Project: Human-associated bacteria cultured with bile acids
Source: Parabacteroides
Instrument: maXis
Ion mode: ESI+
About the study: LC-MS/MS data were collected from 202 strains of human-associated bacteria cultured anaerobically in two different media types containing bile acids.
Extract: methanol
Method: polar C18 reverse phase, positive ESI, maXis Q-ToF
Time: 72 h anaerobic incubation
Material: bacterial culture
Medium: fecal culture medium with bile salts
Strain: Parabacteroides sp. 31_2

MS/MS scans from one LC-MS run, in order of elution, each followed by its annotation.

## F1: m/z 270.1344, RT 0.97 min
91.0560:0.04 93.0717:0.06 102.0547:0.04[C4H8NO2+] 103.0535:0.12[C8H7+]
121.0652:1.00[C8H9O+] 122.0682:0.10 127.0872:0.09 132.0651:0.06[C5H10NO3+]
137.0465:0.36[C7H7NO2+•] 141.0640:0.05 152.0560:0.04[C4H10NO5+] 152.0812:0.03
153.0869:0.04 155.0815:0.03 178.1026:0.03 196.1113:0.03
206.0683:0.03 206.0923:0.10 224.1010:0.11 252.1237:0.22[C13H18NO4+]
253.1032:0.03 253.1170:0.03
Likely formula C13H19NO5 ([M+H]+, ion C13H20NO5+).

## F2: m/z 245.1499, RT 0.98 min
84.0795:0.05 86.0604:0.42[C4H8NO+] 86.0966:0.55[C5H12N+] 87.0313:0.33
96.0434:0.03 131.0583:0.14 132.0654:1.00[C5H10NO3+] 133.0682:0.07
140.0729:0.04 182.1175:0.09[C10H16NO2+] 200.1278:0.36[C10H18NO3+]
Likely formula C11H20N2O4 ([M+H]+, ion C11H21N2O4+).
Possible structures for C11H20N2O4 [M+H]+ (probability): 0.10 isoleucyl-hydroxyproline, CCC(C)C(N)C(=O)N1CC(O)CC1C(=O)O; 0.10 CC(C)CC(N)C(=O)N1CC(O)CC1C(=O)O; 0.80 not listed

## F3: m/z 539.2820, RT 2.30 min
86.0598:0.12[C4H8NO+] 110.0730:0.05 116.0711:0.18[C5H10NO2+] 120.0800:0.05[C8H10N+]
127.0872:0.28[C6H11N2O+] 129.1034:0.10 142.0505:0.07[C6H8NO3+] 143.0810:0.07[C6H11N2O2+]
155.0812:0.26[C7H11N2O2+] 157.0967:0.08[C7H13N2O2+] 171.0763:0.28[C7H11N2O3+] 173.0936:0.25
189.0857:0.07 211.1081:0.10[C10H15N2O3+] 254.1504:0.06[C12H20N3O3+] 268.1311:0.20
286.1401:0.99[C12H20N3O5+] 287.1404:0.11 383.1929:1.00[C17H27N4O6+] 384.1976:0.23
440.2114:0.08 539.2867:0.10[C24H39N6O8+ (precursor)]
Likely formula C24H38N6O8 ([M+H]+, ion C24H39N6O8+). Likely class: Polypeptides.
Possible structures for C24H38N6O8 [M+H]+ (probability): 0.19 CC(C)C(N)C(=O)NCC(=O)N1CCCC1C(=O)N1CC(O)CC1C(=O)NCC(=O)N1CCCC1C(=O)O (in silico); 0.81 not listed

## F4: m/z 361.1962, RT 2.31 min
84.0811:0.06[C5H10N+] 86.0970:0.06[C5H12N+] 98.0973:0.04[C6H12N+] 110.0713:0.04
116.0708:0.09[C5H10NO2+] 128.1063:0.05[C7H14NO+] 129.1036:0.04 150.0917:0.06[C9H12NO+]
152.1060:0.06[C9H14NO+] 158.1181:0.04[C8H16NO2+] 164.1085:0.05 168.0996:0.05
182.1170:0.06[C10H16NO2+] 186.1134:0.17[C9H16NO3+] 200.1283:1.00[C10H18NO3+] 201.1302:0.10
218.1380:0.21[C10H20NO4+] 219.1435:0.04 307.1640:0.07[C16H23N2O4+] 309.1789:0.06
325.1783:0.05 343.1859:0.04[C16H27N2O6+]
The ion is C16H29N2O7+.

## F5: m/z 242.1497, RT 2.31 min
81.0698:0.21[C6H9+] 81.9957:0.08 84.0446:0.52[C4H6NO+] 84.0807:0.46[C5H10N+]
86.0967:1.00[C5H12N+] 97.0497:0.08 102.0914:0.92[C5H12NO+] 107.0465:0.14
110.0715:0.14[C5H8N3+] 111.0720:0.09 118.0846:0.09 119.0473:0.08
120.0813:0.10[C8H10N+] 121.0649:0.41[C8H9O+] 129.0396:0.08 129.0652:0.48[C5H9N2O2+]
141.0671:0.12 148.0932:0.08 152.1110:0.20 180.1077:0.08
197.1282:0.67[C10H17N2O2+] 227.1046:0.09
Ion formula probably C11H20N3O3+. Likely class: Carboxylic acids and derivatives.
Possible structures for C11H19N3O3 [M+H]+ (probability): 0.35 CC(C)CC1NC(=O)C(CCC(N)=O)NC1=O; 0.65 not listed

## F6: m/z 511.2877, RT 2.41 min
86.0956:0.44[C5H12N+] 110.0697:0.17 116.0694:0.47 122.0665:0.16
127.0852:0.31 136.0789:0.18 141.1005:0.19 155.0827:0.39
171.1482:0.21 173.0923:0.33[C7H13N2O3+] 182.1187:0.18 183.1487:1.00[C10H19N2O+]
184.1511:0.30 189.0888:0.16[C8H9N6+] 201.1168:0.19 203.1039:0.17[C9H11N6+]
211.1455:0.19 213.1232:0.70[C10H17N2O3+] 226.1190:0.28[C10H16N3O3+] 311.2070:0.27
323.1980:0.45[C20H25N3O+•] 396.2257:0.18
Likely formula C23H38N6O7 ([M+H]+, ion C23H39N6O7+).

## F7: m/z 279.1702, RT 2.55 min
86.0964:0.04 103.0530:0.05 107.0495:0.11[C7H7O+] 114.0915:0.03
120.0806:1.00[C8H10N+] 121.0632:0.03 121.0855:0.06 136.0757:0.13[C8H10NO+]
171.1144:0.04 204.1339:0.04
Likely formula C15H22N2O3 ([M+H]+, ion C15H23N2O3+).

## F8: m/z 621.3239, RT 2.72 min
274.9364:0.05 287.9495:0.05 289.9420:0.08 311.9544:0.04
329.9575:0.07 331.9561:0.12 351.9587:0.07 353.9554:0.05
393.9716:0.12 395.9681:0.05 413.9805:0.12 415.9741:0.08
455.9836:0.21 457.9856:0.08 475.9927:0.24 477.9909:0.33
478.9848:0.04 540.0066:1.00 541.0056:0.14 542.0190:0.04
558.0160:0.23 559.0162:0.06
Unknown.

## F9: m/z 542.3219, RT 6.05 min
86.0965:0.18[C5H12N+] 95.0861:0.03 104.1068:0.50[C5H14NO+] 146.9823:0.19[C2H5NaO4P+]
337.2772:0.17[C24H35N+•] 338.2774:0.04 439.2297:0.03 440.2273:0.03
483.2483:1.00[C23H41NaO7P+] 484.2519:0.28 485.2447:0.04 542.3229:0.06[C26H50NNaO7P+ (precursor)]
The ion is C26H50NNaO7P+. Likely class: Glycerophospholipids.
